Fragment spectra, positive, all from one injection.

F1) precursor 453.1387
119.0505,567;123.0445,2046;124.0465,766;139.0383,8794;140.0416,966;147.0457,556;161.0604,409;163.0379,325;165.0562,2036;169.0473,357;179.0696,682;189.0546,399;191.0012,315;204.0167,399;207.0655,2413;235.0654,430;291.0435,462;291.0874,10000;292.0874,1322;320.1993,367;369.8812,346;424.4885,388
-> Ion C21H25O11+, likely [M+H]+ of C21H24O11; structure open. (p = 0.94). Eluted at 0.8 min.
Assigned peaks: m/z 291.0874 C15H15O6+ (loss of C6H10O5); m/z 207.0655 C11H11O4+; m/z 179.0696 C10H11O3+; m/z 161.0604 C10H9O2+; m/z 139.0383 C7H7O3+; m/z 123.0445 C7H7O2+
Structure candidates for C21H24O11 [M+H]+, most likely first: Catechin 7-O-glucopyranoside, OCC1OC(Oc2cc(O)c3c(c2)OC(c2ccc(O)c(O)c2)C(O)C3)C(O)C(O)C1O 0.50; Catechin-5-O-glucoside, OCC1OC(Oc2cc(O)cc3c2CC(O)C(c2ccc(O)c(O)c2)O3)C(O)C(O)C1O 0.17; Catechin 4'-O-glucopyranoside, OCC1OC(Oc2ccc(C3Oc4cc(O)cc(O)c4CC3O)cc2O)C(O)C(O)C1O 0.07; Catechin 3'-glucoside, OCC1OC(Oc2cc(C3Oc4cc(O)cc(O)c4CC3O)ccc2O)C(O)C(O)C1O 0.05; other 0.21

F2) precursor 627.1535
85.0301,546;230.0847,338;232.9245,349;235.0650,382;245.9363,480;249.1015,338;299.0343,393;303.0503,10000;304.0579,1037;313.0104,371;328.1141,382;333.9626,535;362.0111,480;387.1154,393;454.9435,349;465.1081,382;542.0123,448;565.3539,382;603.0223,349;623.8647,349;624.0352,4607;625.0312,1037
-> Composition C27H31O17+; not identified further. Likely class: Flavonoids. (p = 0.99). Eluted at 2.5 min.
Assigned peaks: m/z 304.0579 C15H12O7+•; m/z 303.0503 C15H11O7+
Structure candidates, most likely first: Delphinidin 3,5-diglucoside, OCC1OC(Oc2cc3c(OC4OC(CO)C(O)C(O)C4O)cc(O)cc3[o+]c2-c2cc(O)c(O)c(O)c2)C(O)C(O)C1O as [M]+ 0.17; q-Gal-glu, O=c1c(OC2OC(CO)C(O)C(O)C2O)c(-c2ccc(O)c(O)c2)oc2cc(OC3OC(CO)C(O)C(O)C3O)cc(O)c12 as [M+H]+ 0.08; other 0.75

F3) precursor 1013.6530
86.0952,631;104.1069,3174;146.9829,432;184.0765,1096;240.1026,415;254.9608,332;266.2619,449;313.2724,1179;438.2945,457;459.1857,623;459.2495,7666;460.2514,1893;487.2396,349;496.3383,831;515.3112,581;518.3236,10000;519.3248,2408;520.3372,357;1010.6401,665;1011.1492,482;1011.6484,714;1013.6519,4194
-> Composition C48H100N2NaO14P2+; not identified further. Likely class: Glycerophospholipids. (p = 0.99). Eluted at 6.1 min.
Assigned peaks: m/z 240.1026 C15H14NO2+; m/z 184.0765 C12H10NO+; m/z 104.1069 C5H14NO+

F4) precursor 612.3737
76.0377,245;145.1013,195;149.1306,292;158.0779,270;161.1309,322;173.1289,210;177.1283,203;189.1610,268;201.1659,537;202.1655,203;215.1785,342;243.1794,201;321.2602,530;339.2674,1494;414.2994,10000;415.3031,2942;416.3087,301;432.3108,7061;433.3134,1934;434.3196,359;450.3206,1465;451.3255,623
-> Ion C32H54NO10+, likely [M+H]+ of C32H53NO10; structure open. Likely class: Steroids and steroid derivatives. (p = 0.95). Eluted at 4.2 min.
Assigned peaks: m/z 450.3206 C26H44NO5+ (loss of C6H10O5); m/z 432.3108 C26H42NO4+ (loss of C6H12O6); m/z 414.2994 C26H40NO3+ (loss of C6H14O7); m/z 339.2674 C24H35O+
Structure candidates for C32H53NO10 [M+H]+, most likely first: CC(CCC(=O)NCC(=O)O)C1CCC2C3C(O)CC4CC(OC5OC(CO)C(O)C(O)C5O)CCC4(C)C3CCC12C (in silico) 0.09; CC(CCC(=O)NCC(=O)O)C1CCC2C3CCC4CC(OC5OC(CO)C(O)C(O)C5O)CCC4(C)C3CC(O)C12C 0.06; CC(CCC(=O)NCC(=O)O)C1CCC2C3C(OC4OC(CO)C(O)C(O)C4O)CC4CC(O)CCC4(C)C3CCC12C (in silico) 0.03; other 0.82

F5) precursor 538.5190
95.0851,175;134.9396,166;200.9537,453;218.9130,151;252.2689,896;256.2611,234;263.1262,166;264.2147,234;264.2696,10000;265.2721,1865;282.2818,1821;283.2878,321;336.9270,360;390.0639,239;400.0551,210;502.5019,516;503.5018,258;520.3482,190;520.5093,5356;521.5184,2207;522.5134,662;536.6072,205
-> Lipid Cer 18:1;O2/16:0 (C34H67NO3, [M+H]+), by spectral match. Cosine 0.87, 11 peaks. Eluted at 9.7 min.
Assigned peaks: m/z 520.5093 C34H66NO2+ (loss of H2O); m/z 264.2696 C18H34N+; m/z 252.2689 C17H34N+

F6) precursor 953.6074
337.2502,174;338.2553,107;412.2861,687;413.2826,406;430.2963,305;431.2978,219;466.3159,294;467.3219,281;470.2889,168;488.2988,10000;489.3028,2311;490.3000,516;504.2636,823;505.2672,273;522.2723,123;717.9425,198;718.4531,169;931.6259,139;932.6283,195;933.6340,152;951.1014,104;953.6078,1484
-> Composition C52H86N2NaO12+; not identified further. Likely class: Steroids and steroid derivatives. (p = 1.00). Eluted at 4.2 min.
Assigned peaks: m/z 953.6078 C52H86N2NaO12+ precursor; m/z 488.2988 C26H43NNaO6+; m/z 412.2861 C26H38NO3+

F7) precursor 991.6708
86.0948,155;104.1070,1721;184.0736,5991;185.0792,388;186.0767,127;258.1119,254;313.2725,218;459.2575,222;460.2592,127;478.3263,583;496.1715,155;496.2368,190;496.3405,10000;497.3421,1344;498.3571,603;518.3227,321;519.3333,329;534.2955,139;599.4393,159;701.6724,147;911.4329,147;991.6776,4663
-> Composition C48H101N2O14P2+; not identified further. Likely class: Glycerophospholipids. (p = 0.98). Eluted at 6.1 min.
Assigned peaks: m/z 991.6776 C48H101N2O14P2+ precursor; m/z 184.0736 C5H15NO4P+; m/z 104.1070 C5H14NO+

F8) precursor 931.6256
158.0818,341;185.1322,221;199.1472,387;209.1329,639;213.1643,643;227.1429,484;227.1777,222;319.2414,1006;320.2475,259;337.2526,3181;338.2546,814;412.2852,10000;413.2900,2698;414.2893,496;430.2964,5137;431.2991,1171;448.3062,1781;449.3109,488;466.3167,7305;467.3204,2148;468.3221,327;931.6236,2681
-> Composition C52H87N2O12+; not identified further. Likely class: Steroids and steroid derivatives. (p = 1.00). Eluted at 4.1 min.
Assigned peaks: m/z 931.6236 C52H87N2O12+ precursor; m/z 466.3167 C26H44NO6+; m/z 448.3062 C26H42NO5+; m/z 430.2964 C26H40NO4+; m/z 412.2852 C26H38NO3+; m/z 337.2526 C24H33O+; m/z 319.2414 C24H31+; m/z 227.1429 C16H19O+; m/z 213.1643 C16H21+; m/z 209.1329 C16H17+

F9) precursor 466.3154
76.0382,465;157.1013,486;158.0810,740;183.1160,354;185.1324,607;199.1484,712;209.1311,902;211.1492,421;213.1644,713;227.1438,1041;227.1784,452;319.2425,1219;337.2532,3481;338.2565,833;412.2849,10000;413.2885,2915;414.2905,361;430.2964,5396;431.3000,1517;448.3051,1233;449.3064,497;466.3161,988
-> C26H43NO6, seen as [M+H]+. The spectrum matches glycocholic acid, CC(CCC(=O)NCC(=O)O)C1CCC2C3C(O)CC4CC(O)CCC4(C)C3CC(O)C12C (MSI level 2). Eluted at 4.2 min.
Assigned peaks: m/z 466.3161 C26H44NO6+ precursor; m/z 448.3051 C26H42NO5+ (loss of H2O); m/z 430.2964 C26H40NO4+ (loss of 2 H2O); m/z 412.2849 C26H38NO3+ (loss of 3 H2O); m/z 337.2532 C24H33O+ (loss of C2H11NO5); m/z 319.2425 C24H31+ (loss of C2H13NO6); m/z 227.1438 C16H19O+; m/z 213.1644 C16H21+; m/z 211.1492 C16H19+; m/z 199.1484 C15H19+; m/z 185.1324 C14H17+; m/z 183.1160 C14H15+; m/z 158.0810 C7H12NO3+; m/z 157.1013 C12H13+

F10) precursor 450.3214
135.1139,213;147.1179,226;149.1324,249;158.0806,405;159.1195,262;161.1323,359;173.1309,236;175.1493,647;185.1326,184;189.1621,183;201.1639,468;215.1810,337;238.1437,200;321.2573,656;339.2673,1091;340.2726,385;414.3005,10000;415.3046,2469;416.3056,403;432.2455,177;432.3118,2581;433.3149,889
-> Neutral formula C26H43NO5 ([M+H]+); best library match Glycoursodeoxycholic acid, SMILES CC(CCC(=O)NCC(=O)O)C1CCC2C3C(O)CC4CC(O)CCC4(C)C3CCC12C. Alternative with the same formula: Glycohyodeoxycholic acid (CC(CCC(=O)NCC(=O)O)C1CCC2C3CC(O)C4CC(O)CCC4(C)C3CCC12C). Eluted at 4.7 min.
Assigned peaks: m/z 432.3118 C26H42NO4+ (loss of H2O); m/z 414.3005 C26H40NO3+ (loss of 2 H2O); m/z 339.2673 C24H35O+ (loss of C2H9NO4); m/z 321.2573 C24H33+ (loss of C2H11NO5); m/z 238.1437 C13H20NO3+; m/z 201.1639 C15H21+; m/z 185.1326 C14H17+; m/z 161.1323 C12H17+; m/z 158.0806 C7H12NO3+; m/z 147.1179 C11H15+

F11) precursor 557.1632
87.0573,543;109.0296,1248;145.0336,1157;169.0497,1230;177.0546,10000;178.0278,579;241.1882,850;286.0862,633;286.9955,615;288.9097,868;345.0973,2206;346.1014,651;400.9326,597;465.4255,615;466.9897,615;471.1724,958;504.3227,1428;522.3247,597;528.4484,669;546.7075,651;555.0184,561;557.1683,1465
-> Composition C26H30NaO12+; not identified further. (p = 0.93). Eluted at 4.4 min.
Assigned peaks: m/z 557.1683 C26H30NaO12+ precursor; m/z 345.0973 C18H17O7+; m/z 177.0546 C10H9O3+; m/z 169.0497 C8H9O4+

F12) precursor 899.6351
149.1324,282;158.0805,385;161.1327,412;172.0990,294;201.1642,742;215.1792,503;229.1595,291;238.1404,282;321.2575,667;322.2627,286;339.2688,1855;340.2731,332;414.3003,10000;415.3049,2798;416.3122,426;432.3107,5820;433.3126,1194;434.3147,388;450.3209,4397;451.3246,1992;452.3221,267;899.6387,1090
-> Composition C52H87N2O10+; not identified further. (p = 1.00). Eluted at 4.7 min.
Assigned peaks: m/z 899.6387 C52H87N2O10+ precursor; m/z 450.3209 C26H44NO5+; m/z 432.3107 C26H42NO4+; m/z 414.3003 C26H40NO3+; m/z 339.2688 C24H35O+; m/z 321.2575 C24H33+; m/z 215.1792 C16H23+; m/z 201.1642 C15H21+; m/z 161.1327 C12H17+

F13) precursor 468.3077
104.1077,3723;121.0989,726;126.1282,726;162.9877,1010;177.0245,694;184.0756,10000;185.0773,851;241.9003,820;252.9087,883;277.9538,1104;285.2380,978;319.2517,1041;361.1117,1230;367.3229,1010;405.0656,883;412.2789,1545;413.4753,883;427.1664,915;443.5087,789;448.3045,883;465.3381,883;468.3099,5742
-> Composition C22H47NO7P+; not identified further. Likely class: Glycerophospholipids. (p = 0.99). Eluted at 5.4 min.
Assigned peaks: m/z 468.3099 C22H47NO7P+ precursor; m/z 319.2517 C20H33NO2+•; m/z 184.0756 C12H10NO+; m/z 126.1282 C8H16N+; m/z 104.1077 C5H14NO+

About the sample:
Sample origin: Homo sapiens
Acquired on: impact
Preparation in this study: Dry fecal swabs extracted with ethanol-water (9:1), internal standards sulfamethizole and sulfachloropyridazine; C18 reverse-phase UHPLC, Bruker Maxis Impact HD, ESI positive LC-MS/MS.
Time: day 0
Clinical group: healthy
Extract: ethanol-water (9:1)
Method: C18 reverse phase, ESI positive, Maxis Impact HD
Material: feces
Study: Malawi Legume Study
Tags: Stool, metabolomics
MassIVE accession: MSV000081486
